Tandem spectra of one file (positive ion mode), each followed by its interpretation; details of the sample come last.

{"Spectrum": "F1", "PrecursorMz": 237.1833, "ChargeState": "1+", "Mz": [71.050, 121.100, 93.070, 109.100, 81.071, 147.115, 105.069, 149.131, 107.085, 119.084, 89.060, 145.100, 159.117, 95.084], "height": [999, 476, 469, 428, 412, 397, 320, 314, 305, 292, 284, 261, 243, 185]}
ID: Composition C15H25O2+; not identified further. Retention 22.9 min.
Fragment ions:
71.050 C4H7O+ (loss of C11H18O)
81.071 C6H9+ (loss of C9H16O2)
93.070 C7H9+ (loss of C8H16O2)
95.084 C7H11+ (loss of C8H14O2)
105.069 C8H9+ (loss of C7H16O2)
107.085 C8H11+ (loss of C7H14O2)
109.100 C8H13+ (loss of C7H12O2)
119.084 C9H11+ (loss of C6H14O2)
147.115 C11H15+ (loss of C4H10O2)
149.131 C11H17+ (loss of C4H8O2)
159.117 C12H15+ (loss of C3H10O2)

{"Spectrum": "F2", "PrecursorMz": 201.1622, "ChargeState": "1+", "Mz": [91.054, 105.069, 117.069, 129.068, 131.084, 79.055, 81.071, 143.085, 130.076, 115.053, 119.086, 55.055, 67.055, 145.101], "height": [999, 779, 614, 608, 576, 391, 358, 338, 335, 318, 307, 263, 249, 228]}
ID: Composition C15H21+; not identified further. Retention 22.9 min.
Fragment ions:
55.055 C4H7+ (loss of C11H14)
67.055 C5H7+ (loss of C10H14)
79.055 C6H7+ (loss of C9H14)
81.071 C6H9+ (loss of C9H12)
91.054 C7H7+ (loss of C8H14)
105.069 C8H9+ (loss of C7H12)
115.053 C9H7+ (loss of C6H14)
117.069 C9H9+ (loss of C6H12)
119.086 C9H11+ (loss of C6H10)
143.085 C11H11+ (loss of C4H10)

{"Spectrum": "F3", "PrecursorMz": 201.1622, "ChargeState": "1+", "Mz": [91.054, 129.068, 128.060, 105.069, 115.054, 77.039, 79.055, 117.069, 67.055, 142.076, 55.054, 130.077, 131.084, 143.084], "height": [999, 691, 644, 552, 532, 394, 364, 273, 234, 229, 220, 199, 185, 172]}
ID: Composition C15H21+; not identified further. Retention 23.0 min.
Fragment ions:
55.054 C4H7+ (loss of C11H14)
67.055 C5H7+ (loss of C10H14)
77.039 C6H5+ (loss of C9H16)
79.055 C6H7+ (loss of C9H14)
91.054 C7H7+ (loss of C8H14)
105.069 C8H9+ (loss of C7H12)
115.054 C9H7+ (loss of C6H14)
117.069 C9H9+ (loss of C6H12)
143.084 C11H11+ (loss of C4H10)

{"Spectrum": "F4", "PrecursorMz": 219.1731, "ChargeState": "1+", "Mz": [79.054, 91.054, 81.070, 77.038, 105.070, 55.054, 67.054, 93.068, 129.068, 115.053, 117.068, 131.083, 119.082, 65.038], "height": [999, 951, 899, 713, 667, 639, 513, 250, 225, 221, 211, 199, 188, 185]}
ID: Composition C15H23O+; not identified further. Retention 23.1 min.
Fragment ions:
55.054 C4H7+ (loss of C11H16O)
65.038 C5H5+ (loss of C10H18O)
67.054 C5H7+ (loss of C10H16O)
77.038 C6H5+ (loss of C9H18O)
79.054 C6H7+ (loss of C9H16O)
81.070 C6H9+ (loss of C9H14O)
91.054 C7H7+ (loss of C8H16O)
93.068 C7H9+ (loss of C8H14O)
105.070 C8H9+ (loss of C7H14O)
115.053 C9H7+ (loss of C6H16O)
117.068 C9H9+ (loss of C6H14O)

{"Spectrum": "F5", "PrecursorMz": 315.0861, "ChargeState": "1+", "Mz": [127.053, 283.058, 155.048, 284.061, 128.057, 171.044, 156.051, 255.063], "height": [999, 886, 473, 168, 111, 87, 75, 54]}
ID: Ion C17H15O6+, likely [M+H]+ of C17H14O6; structure open. Retention 23.1 min.
Fragment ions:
127.053 C10H7+ (loss of C7H8O6)
155.048 C11H7O+ (loss of C6H8O5)
171.044 C11H7O2+ (loss of C6H8O4)
255.063 C15H11O4+ (loss of C2H4O2)
283.058 C16H11O5+ (loss of CH4O)

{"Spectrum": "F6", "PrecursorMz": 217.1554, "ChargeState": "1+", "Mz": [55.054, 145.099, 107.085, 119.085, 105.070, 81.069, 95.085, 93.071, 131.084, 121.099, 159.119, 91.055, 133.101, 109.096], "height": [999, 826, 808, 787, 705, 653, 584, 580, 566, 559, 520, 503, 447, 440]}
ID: Composition C15H21O+; not identified further. Retention 23.2 min.
Fragment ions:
55.054 C4H7+ (loss of C11H14O)
81.069 C6H9+ (loss of C9H12O)
91.055 C7H7+ (loss of C8H14O)
95.085 C7H11+ (loss of C8H10O)
105.070 C8H9+ (loss of C7H12O)
107.085 C8H11+ (loss of C7H10O)
119.085 C9H11+ (loss of C6H10O)

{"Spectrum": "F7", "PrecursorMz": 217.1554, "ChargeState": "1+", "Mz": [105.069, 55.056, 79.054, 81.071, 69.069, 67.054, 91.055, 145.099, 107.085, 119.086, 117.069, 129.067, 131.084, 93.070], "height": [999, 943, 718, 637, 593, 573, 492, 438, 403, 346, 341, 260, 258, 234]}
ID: Composition C15H21O+; not identified further. Retention 23.2 min.
Fragment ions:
67.054 C5H7+ (loss of C10H14O)
69.069 C5H9+ (loss of C10H12O)
79.054 C6H7+ (loss of C9H14O)
81.071 C6H9+ (loss of C9H12O)
91.055 C7H7+ (loss of C8H14O)
93.070 C7H9+ (loss of C8H12O)
105.069 C8H9+ (loss of C7H12O)
107.085 C8H11+ (loss of C7H10O)
117.069 C9H9+ (loss of C6H12O)
119.086 C9H11+ (loss of C6H10O)

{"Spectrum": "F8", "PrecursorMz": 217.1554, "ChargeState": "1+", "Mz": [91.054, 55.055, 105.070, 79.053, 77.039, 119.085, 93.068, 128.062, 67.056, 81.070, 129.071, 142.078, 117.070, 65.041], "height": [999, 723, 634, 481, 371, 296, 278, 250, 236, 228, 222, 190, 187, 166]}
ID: Composition C15H21O+; not identified further. Retention 23.2 min.
Fragment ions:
55.055 C4H7+ (loss of C11H14O)
77.039 C6H5+ (loss of C9H16O)
79.053 C6H7+ (loss of C9H14O)
81.070 C6H9+ (loss of C9H12O)
91.054 C7H7+ (loss of C8H14O)
93.068 C7H9+ (loss of C8H12O)
105.070 C8H9+ (loss of C7H12O)
117.070 C9H9+ (loss of C6H12O)
119.085 C9H11+ (loss of C6H10O)

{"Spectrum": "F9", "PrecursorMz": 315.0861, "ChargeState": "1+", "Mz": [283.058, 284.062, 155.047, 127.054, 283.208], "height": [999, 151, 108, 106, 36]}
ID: Ion C17H15O6+, likely [M+H]+ of C17H14O6; structure open. Retention 23.2 min.
Fragment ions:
127.054 C10H7+ (loss of C7H8O6)
155.047 C11H7O+ (loss of C6H8O5)
283.058 C16H11O5+ (loss of CH4O)

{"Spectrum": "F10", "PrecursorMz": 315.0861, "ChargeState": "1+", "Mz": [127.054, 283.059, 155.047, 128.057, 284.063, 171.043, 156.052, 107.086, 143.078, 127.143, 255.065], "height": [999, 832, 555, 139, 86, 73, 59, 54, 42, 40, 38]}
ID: Ion C17H15O6+, likely [M+H]+ of C17H14O6; structure open. Retention 23.2 min.
Fragment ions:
127.054 C10H7+ (loss of C7H8O6)
155.047 C11H7O+ (loss of C6H8O5)
171.043 C11H7O2+ (loss of C6H8O4)
283.059 C16H11O5+ (loss of CH4O)

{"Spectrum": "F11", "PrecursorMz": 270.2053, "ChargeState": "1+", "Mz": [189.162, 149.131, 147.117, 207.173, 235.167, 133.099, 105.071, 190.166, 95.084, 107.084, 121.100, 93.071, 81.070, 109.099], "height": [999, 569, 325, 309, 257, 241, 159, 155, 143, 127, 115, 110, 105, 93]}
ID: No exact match. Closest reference: parthenolide, C=C1C(=O)OC2C1CCC(C)=CCCC1(C)OC21 ([M+NH4]+ 266.1751), shifted by +4.0313 (+H4). Formula C15H24O3, [M+NH4]+. The link is tentative. Retention 23.3 min.
Fragment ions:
81.070 C6H9+ (loss of C9H19NO3)
93.071 C7H9+ (loss of C8H19NO3)
95.084 C7H11+ (loss of C8H17NO3)
105.071 C8H9+ (loss of C7H19NO3)
107.084 C8H11+ (loss of C7H17NO3)
147.117 C11H15+ (loss of C4H13NO3)
149.131 C11H17+ (loss of C4H11NO3)
189.162 C14H21+ (loss of CH7NO3)
207.173 C14H23O+ (loss of CH5NO2)
235.167 C15H23O2+ (loss of H2O + NH3)

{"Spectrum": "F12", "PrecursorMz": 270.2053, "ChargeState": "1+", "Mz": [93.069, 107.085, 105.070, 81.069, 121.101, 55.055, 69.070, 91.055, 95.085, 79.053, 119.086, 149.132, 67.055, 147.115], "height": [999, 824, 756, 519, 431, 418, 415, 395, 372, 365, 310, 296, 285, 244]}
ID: Ion C15H28NO3+, likely [M+NH4]+ of C15H24O3; structure open. Retention 23.3 min.
Fragment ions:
55.055 C4H7+
67.055 C5H7+
69.070 C5H9+
79.053 C6H7+ (loss of C9H21NO3)
81.069 C6H9+ (loss of C9H19NO3)
93.069 C7H9+ (loss of C8H19NO3)
95.085 C7H11+ (loss of C8H17NO3)
105.070 C8H9+ (loss of C7H19NO3)
107.085 C8H11+ (loss of C7H17NO3)
119.086 C9H11+ (loss of C6H17NO3)
147.115 C11H15+ (loss of C4H13NO3)
149.132 C11H17+ (loss of C4H11NO3)

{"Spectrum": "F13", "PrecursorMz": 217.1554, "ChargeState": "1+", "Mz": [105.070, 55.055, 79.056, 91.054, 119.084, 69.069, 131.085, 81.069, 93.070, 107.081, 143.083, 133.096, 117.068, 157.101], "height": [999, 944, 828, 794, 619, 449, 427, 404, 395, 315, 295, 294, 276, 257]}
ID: Composition C15H21O+; not identified further. Retention 23.3 min.
Fragment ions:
55.055 C4H7+ (loss of C11H14O)
69.069 C5H9+ (loss of C10H12O)
81.069 C6H9+ (loss of C9H12O)
91.054 C7H7+ (loss of C8H14O)
93.070 C7H9+ (loss of C8H12O)
105.070 C8H9+ (loss of C7H12O)
117.068 C9H9+ (loss of C6H12O)
119.084 C9H11+ (loss of C6H10O)
157.101 C12H13+ (loss of C3H8O)

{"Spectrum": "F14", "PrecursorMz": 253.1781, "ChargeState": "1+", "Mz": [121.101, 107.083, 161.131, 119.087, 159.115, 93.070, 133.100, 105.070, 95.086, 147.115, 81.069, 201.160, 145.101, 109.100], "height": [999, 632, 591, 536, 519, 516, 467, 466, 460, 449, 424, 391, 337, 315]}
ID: Composition C15H25O3+; not identified further. Retention 23.4 min.
Fragment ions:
81.069 C6H9+ (loss of C9H16O3)
93.070 C7H9+ (loss of C8H16O3)
95.086 C7H11+ (loss of C8H14O3)
105.070 C8H9+ (loss of C7H16O3)
109.100 C8H13+ (loss of C7H12O3)
147.115 C11H15+ (loss of C4H10O3)
159.115 C12H15+ (loss of C3H10O3)
161.131 C12H17+ (loss of C3H8O3)

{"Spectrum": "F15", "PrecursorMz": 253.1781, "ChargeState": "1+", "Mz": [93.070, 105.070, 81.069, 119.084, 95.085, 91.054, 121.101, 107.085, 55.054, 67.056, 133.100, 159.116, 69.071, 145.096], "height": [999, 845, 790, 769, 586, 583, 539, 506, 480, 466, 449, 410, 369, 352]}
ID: Ion C15H25O3+, likely [M+H]+ of C15H24O3; structure open. Retention 23.4 min.
Fragment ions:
55.054 C4H7+ (loss of C11H18O3)
81.069 C6H9+ (loss of C9H16O3)
91.054 C7H7+ (loss of C8H18O3)
93.070 C7H9+ (loss of C8H16O3)
95.085 C7H11+ (loss of C8H14O3)
105.070 C8H9+ (loss of C7H16O3)
107.085 C8H11+ (loss of C7H14O3)
119.084 C9H11+ (loss of C6H14O3)
159.116 C12H15+ (loss of C3H10O3)

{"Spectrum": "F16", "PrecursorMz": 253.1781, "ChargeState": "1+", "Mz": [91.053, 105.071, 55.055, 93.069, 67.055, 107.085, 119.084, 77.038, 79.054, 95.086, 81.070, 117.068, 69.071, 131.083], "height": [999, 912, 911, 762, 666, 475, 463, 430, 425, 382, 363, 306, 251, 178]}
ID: Ion C15H25O3+, likely [M+H]+ of C15H24O3; structure open. Retention 23.4 min.
Fragment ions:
55.055 C4H7+ (loss of C11H18O3)
67.055 C5H7+ (loss of C10H18O3)
69.071 C5H9+ (loss of C10H16O3)
77.038 C6H5+ (loss of C9H20O3)
79.054 C6H7+ (loss of C9H18O3)
81.070 C6H9+ (loss of C9H16O3)
91.053 C7H7+ (loss of C8H18O3)
93.069 C7H9+ (loss of C8H16O3)
95.086 C7H11+ (loss of C8H14O3)
105.071 C8H9+ (loss of C7H16O3)
107.085 C8H11+ (loss of C7H14O3)
119.084 C9H11+ (loss of C6H14O3)

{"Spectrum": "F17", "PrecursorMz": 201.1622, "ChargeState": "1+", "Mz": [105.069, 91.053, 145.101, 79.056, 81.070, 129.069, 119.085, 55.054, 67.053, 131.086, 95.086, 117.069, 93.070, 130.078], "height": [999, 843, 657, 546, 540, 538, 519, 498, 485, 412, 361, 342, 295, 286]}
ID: Composition C15H21+; not identified further. Retention 23.4 min.
Fragment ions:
55.054 C4H7+ (loss of C11H14)
67.053 C5H7+ (loss of C10H14)
81.070 C6H9+ (loss of C9H12)
91.053 C7H7+ (loss of C8H14)
93.070 C7H9+ (loss of C8H12)
95.086 C7H11+ (loss of C8H10)
105.069 C8H9+ (loss of C7H12)
117.069 C9H9+ (loss of C6H12)
119.085 C9H11+ (loss of C6H10)

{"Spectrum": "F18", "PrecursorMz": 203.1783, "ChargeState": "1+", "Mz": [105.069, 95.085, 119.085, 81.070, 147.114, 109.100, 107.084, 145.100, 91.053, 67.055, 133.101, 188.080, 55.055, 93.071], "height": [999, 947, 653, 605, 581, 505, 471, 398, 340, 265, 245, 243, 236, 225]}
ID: Composition C15H23+; not identified further. Retention 23.4 min.
Fragment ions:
55.055 C4H7+ (loss of C11H16)
67.055 C5H7+ (loss of C10H16)
81.070 C6H9+ (loss of C9H14)
91.053 C7H7+ (loss of C8H16)
95.085 C7H11+ (loss of C8H12)
105.069 C8H9+ (loss of C7H14)
107.084 C8H11+ (loss of C7H12)
109.100 C8H13+ (loss of C7H10)
119.085 C9H11+ (loss of C6H12)

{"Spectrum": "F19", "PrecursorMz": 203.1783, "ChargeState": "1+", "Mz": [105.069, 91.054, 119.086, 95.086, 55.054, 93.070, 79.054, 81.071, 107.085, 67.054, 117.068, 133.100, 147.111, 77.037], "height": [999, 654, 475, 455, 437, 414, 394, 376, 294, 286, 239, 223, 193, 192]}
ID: Composition C15H23+; not identified further. Retention 23.4 min.
Fragment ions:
55.054 C4H7+ (loss of C11H16)
67.054 C5H7+ (loss of C10H16)
77.037 C6H5+ (loss of C9H18)
79.054 C6H7+ (loss of C9H16)
91.054 C7H7+ (loss of C8H16)
93.070 C7H9+ (loss of C8H14)
95.086 C7H11+ (loss of C8H12)
105.069 C8H9+ (loss of C7H14)
107.085 C8H11+ (loss of C7H12)
117.068 C9H9+ (loss of C6H14)
119.086 C9H11+ (loss of C6H12)

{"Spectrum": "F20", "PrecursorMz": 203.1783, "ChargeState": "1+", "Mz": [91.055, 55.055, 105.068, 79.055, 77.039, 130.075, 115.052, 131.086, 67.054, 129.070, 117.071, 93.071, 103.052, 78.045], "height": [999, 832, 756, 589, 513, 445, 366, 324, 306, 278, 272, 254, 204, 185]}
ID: Composition C15H23+; not identified further. Retention 23.4 min.
Fragment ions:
55.055 C4H7+ (loss of C11H16)
67.054 C5H7+ (loss of C10H16)
77.039 C6H5+ (loss of C9H18)
79.055 C6H7+ (loss of C9H16)
91.055 C7H7+ (loss of C8H16)
105.068 C8H9+ (loss of C7H14)

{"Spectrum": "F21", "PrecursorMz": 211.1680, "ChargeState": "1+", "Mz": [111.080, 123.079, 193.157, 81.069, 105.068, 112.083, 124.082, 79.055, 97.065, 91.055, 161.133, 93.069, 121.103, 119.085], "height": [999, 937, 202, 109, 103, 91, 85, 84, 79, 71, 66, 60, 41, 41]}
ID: Composition C13H23O2+; not identified further. Retention 23.5 min.
Fragment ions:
79.055 C6H7+ (loss of C7H16O2)
81.069 C6H9+ (loss of C7H14O2)
93.069 C7H9+ (loss of C6H14O2)
97.065 C6H9O+ (loss of C7H14O)
111.080 C7H11O+ (loss of C6H12O)
123.079 C8H11O+ (loss of C5H12O)
161.133 C12H17+ (loss of CH6O2)
193.157 C13H21O+ (loss of H2O)

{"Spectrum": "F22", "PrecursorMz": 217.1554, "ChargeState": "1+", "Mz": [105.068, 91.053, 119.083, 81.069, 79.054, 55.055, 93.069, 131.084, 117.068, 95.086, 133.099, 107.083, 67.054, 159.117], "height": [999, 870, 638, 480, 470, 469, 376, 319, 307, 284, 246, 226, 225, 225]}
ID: Composition C15H21O+; not identified further. Retention 23.5 min.
Fragment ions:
55.055 C4H7+ (loss of C11H14O)
67.054 C5H7+ (loss of C10H14O)
79.054 C6H7+ (loss of C9H14O)
81.069 C6H9+ (loss of C9H12O)
91.053 C7H7+ (loss of C8H14O)
93.069 C7H9+ (loss of C8H12O)
95.086 C7H11+ (loss of C8H10O)
105.068 C8H9+ (loss of C7H12O)
107.083 C8H11+ (loss of C7H10O)
117.068 C9H9+ (loss of C6H12O)
159.117 C12H15+ (loss of C3H6O)

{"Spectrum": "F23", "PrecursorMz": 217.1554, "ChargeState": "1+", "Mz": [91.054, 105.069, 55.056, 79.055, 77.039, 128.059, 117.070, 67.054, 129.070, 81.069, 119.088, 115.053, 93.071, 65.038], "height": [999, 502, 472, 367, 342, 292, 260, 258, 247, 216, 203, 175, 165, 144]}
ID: Composition C15H21O+; not identified further. Retention 23.5 min.
Fragment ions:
65.038 C5H5+ (loss of C10H16O)
67.054 C5H7+ (loss of C10H14O)
77.039 C6H5+ (loss of C9H16O)
79.055 C6H7+ (loss of C9H14O)
81.069 C6H9+ (loss of C9H12O)
91.054 C7H7+ (loss of C8H14O)
105.069 C8H9+ (loss of C7H12O)
115.053 C9H7+ (loss of C6H14O)
117.070 C9H9+ (loss of C6H12O)

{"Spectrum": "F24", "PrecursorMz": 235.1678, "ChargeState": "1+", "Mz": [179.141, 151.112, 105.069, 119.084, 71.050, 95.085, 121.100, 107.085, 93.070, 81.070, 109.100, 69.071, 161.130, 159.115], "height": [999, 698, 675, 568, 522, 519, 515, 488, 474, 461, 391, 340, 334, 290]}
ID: Ion C15H23O2+, likely [M+H]+ of C15H22O2; structure open. Retention 23.5 min.
Fragment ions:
71.050 C4H7O+ (loss of C11H16O)
81.070 C6H9+ (loss of C9H14O2)
93.070 C7H9+ (loss of C8H14O2)
95.085 C7H11+ (loss of C8H12O2)
105.069 C8H9+ (loss of C7H14O2)
107.085 C8H11+ (loss of C7H12O2)
109.100 C8H13+ (loss of C7H10O2)
119.084 C9H11+ (loss of C6H12O2)
151.112 C10H15O+ (loss of C5H8O)
159.115 C12H15+ (loss of C3H8O2)
179.141 C12H19O+ (loss of C3H4O)

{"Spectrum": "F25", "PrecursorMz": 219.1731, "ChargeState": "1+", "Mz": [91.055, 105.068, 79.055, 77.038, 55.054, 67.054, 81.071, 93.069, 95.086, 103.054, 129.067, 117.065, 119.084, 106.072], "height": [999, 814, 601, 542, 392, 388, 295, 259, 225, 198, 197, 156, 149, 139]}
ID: Composition C15H23O+; not identified further. Class: Prenol lipids. Retention 23.6 min.
Fragment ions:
55.054 C4H7+ (loss of C11H16O)
67.054 C5H7+ (loss of C10H16O)
77.038 C6H5+ (loss of C9H18O)
91.055 C7H7+ (loss of C8H16O)
93.069 C7H9+ (loss of C8H14O)
95.086 C7H11+ (loss of C8H12O)
103.054 C8H7+ (loss of C7H16O)
105.068 C8H9+ (loss of C7H14O)
119.084 C9H11+ (loss of C6H12O)

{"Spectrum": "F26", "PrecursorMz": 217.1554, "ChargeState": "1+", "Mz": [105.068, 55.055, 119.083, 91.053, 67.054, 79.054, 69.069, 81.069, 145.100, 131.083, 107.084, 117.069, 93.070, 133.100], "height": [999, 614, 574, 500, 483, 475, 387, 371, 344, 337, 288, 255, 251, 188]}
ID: Composition C15H21O+; not identified further. Retention 23.6 min.
Fragment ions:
55.055 C4H7+ (loss of C11H14O)
67.054 C5H7+ (loss of C10H14O)
69.069 C5H9+ (loss of C10H12O)
79.054 C6H7+ (loss of C9H14O)
81.069 C6H9+ (loss of C9H12O)
91.053 C7H7+ (loss of C8H14O)
93.070 C7H9+ (loss of C8H12O)
105.068 C8H9+ (loss of C7H12O)
107.084 C8H11+ (loss of C7H10O)
117.069 C9H9+ (loss of C6H12O)

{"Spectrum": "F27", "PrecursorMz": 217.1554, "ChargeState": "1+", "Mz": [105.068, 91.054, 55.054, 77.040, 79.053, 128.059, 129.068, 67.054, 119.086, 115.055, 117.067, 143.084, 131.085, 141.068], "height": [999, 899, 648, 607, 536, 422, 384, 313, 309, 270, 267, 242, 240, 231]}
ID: Composition C15H21O+; not identified further. Retention 23.6 min.
Fragment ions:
55.054 C4H7+ (loss of C11H14O)
67.054 C5H7+ (loss of C10H14O)
77.040 C6H5+ (loss of C9H16O)
79.053 C6H7+ (loss of C9H14O)
91.054 C7H7+ (loss of C8H14O)
105.068 C8H9+ (loss of C7H12O)
115.055 C9H7+ (loss of C6H14O)
119.086 C9H11+ (loss of C6H10O)
143.084 C11H11+ (loss of C4H10O)

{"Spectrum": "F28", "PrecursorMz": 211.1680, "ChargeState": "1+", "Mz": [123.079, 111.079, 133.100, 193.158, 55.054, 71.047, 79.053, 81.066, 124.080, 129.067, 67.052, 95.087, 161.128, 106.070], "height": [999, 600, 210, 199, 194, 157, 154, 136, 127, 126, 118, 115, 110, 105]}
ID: Composition C13H23O2+; not identified further. Retention 23.6 min.
Fragment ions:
55.054 C4H7+ (loss of C9H16O2)
79.053 C6H7+ (loss of C7H16O2)
95.087 C7H11+ (loss of C6H12O2)
111.079 C7H11O+ (loss of C6H12O)
123.079 C8H11O+ (loss of C5H12O)
193.158 C13H21O+ (loss of H2O)
Candidates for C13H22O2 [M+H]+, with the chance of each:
7% CC1CCC2C(C)(C)CC3OC3C2(C)O1
4% 1-(4-methoxy-2,2,6,6-tetramethylcyclohex-3-en-1-yl)ethanone, COC1=CC(C)(C)C(C(C)=O)C(C)(C)C1
3% 3-(3-hydroxybutyl)-2,4,4-trimethylcyclohex-2-en-1-one, CC1=C(CCC(C)O)C(C)(C)CCC1=O
86% none of these

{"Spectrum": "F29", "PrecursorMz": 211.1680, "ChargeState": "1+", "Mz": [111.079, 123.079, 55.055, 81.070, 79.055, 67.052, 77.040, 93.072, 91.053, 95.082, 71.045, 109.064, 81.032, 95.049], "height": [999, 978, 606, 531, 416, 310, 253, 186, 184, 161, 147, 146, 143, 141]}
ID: Composition C13H23O2+; not identified further. Retention 23.6 min.
Fragment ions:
55.055 C4H7+ (loss of C9H16O2)
79.055 C6H7+ (loss of C7H16O2)
81.032 C5H5O+ (loss of C8H18O)
81.070 C6H9+ (loss of C7H14O2)
91.053 C7H7+ (loss of C6H16O2)
95.049 C6H7O+ (loss of C7H16O)
109.064 C7H9O+ (loss of C6H14O)
111.079 C7H11O+ (loss of C6H12O)
123.079 C8H11O+ (loss of C5H12O)

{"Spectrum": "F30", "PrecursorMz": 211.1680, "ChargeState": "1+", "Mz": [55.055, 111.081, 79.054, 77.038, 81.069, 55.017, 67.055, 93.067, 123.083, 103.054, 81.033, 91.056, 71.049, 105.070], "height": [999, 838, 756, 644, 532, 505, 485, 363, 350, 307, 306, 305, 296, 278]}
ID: Composition C13H23O2+; not identified further. Retention 23.6 min.
Fragment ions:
55.017 C3H3O+ (loss of C10H20O)
55.055 C4H7+ (loss of C9H16O2)
67.055 C5H7+ (loss of C8H16O2)
71.049 C4H7O+ (loss of C9H16O)
77.038 C6H5+ (loss of C7H18O2)
79.054 C6H7+ (loss of C7H16O2)
81.033 C5H5O+ (loss of C8H18O)
81.069 C6H9+ (loss of C7H14O2)
103.054 C8H7+ (loss of C5H16O2)
105.070 C8H9+ (loss of C5H14O2)
111.081 C7H11O+ (loss of C6H12O)

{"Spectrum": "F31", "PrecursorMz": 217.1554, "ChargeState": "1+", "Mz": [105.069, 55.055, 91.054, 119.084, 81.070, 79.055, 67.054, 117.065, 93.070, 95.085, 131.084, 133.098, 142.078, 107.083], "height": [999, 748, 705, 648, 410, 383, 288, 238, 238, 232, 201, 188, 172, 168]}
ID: Composition C15H21O+; not identified further. Retention 23.7 min.
Fragment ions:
55.055 C4H7+ (loss of C11H14O)
67.054 C5H7+ (loss of C10H14O)
79.055 C6H7+ (loss of C9H14O)
81.070 C6H9+ (loss of C9H12O)
91.054 C7H7+ (loss of C8H14O)
93.070 C7H9+ (loss of C8H12O)
95.085 C7H11+ (loss of C8H10O)
105.069 C8H9+ (loss of C7H12O)
119.084 C9H11+ (loss of C6H10O)

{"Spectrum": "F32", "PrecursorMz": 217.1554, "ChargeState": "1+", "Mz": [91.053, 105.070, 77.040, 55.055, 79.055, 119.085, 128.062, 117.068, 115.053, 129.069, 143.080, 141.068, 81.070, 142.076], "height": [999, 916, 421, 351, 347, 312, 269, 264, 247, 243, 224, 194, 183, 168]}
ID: Composition C15H21O+; not identified further. Retention 23.7 min.
Fragment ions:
55.055 C4H7+ (loss of C11H14O)
79.055 C6H7+ (loss of C9H14O)
81.070 C6H9+ (loss of C9H12O)
91.053 C7H7+ (loss of C8H14O)
105.070 C8H9+ (loss of C7H12O)
115.053 C9H7+ (loss of C6H14O)
117.068 C9H9+ (loss of C6H12O)
119.085 C9H11+ (loss of C6H10O)

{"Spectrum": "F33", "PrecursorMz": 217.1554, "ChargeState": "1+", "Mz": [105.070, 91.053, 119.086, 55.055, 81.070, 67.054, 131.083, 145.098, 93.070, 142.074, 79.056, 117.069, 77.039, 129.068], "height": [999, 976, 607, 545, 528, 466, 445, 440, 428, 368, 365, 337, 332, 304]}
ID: Composition C15H21O+; not identified further. Retention 23.7 min.
Fragment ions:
55.055 C4H7+ (loss of C11H14O)
67.054 C5H7+ (loss of C10H14O)
77.039 C6H5+ (loss of C9H16O)
81.070 C6H9+ (loss of C9H12O)
91.053 C7H7+ (loss of C8H14O)
93.070 C7H9+ (loss of C8H12O)
105.070 C8H9+ (loss of C7H12O)
117.069 C9H9+ (loss of C6H12O)
119.086 C9H11+ (loss of C6H10O)

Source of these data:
Species: Sarcandra hainanensis
MS platform: 6520B Q-TOF LC/MS
Sample: material: plant extract
Title: UPLC-MS/MS data of Sarcandra hainanensis extract
MassIVE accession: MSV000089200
